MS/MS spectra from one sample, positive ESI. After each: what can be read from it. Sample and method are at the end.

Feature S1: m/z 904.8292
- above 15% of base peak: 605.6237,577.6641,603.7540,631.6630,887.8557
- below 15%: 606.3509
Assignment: Peaks explained: 605.6237 C41H81O2+, 577.6641 C41H85+. Composition C57H110NO6+; not identified further. Class: Glycerolipids. tR 71.8 min.

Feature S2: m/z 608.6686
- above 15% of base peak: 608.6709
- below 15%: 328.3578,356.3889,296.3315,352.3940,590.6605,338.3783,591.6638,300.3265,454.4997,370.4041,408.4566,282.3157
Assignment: Fragments: 356.3889 C23H50NO+, 352.3940 C24H50N+, 328.3578 C21H46NO+, 296.3315 C20H42N+. Likely formula C41H85NO ([M+H]+, ion C41H86NO+). Class: Organonitrogen compounds. tR 74.0 min.

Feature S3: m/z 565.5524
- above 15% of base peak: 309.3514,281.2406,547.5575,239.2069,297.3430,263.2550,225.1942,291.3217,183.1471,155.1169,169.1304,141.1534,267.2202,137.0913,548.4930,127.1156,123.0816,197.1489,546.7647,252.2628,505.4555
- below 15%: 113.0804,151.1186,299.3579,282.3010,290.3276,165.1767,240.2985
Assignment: No annotation. tR 72.1 min.

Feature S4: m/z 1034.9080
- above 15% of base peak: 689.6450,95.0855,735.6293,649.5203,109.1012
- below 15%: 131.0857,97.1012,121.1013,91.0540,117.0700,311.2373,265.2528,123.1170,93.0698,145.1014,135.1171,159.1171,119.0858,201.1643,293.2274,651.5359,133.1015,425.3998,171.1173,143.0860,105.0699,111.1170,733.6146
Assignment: Assigned ions: 735.6293 C49H83O4+, 689.6450 C45H85O4+, 649.5203 C43H69O4+, 95.0855 C7H11+. Ion formula probably C67H120NO6+. tR 72.9 min.

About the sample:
Species: Homo sapiens
MS platform: LTQ Orbitrap Velos
Preparation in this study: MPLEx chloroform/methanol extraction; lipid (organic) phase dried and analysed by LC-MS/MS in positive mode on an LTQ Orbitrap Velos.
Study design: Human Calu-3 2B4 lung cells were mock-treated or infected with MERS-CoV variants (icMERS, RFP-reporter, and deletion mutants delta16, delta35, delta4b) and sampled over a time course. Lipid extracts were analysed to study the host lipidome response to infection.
Sample: method: lipidomics, positive mode; treatment: MERS-CoV delta16 mutant infection; time: 12 hours; material: Calu-3 2B4 cells
Study: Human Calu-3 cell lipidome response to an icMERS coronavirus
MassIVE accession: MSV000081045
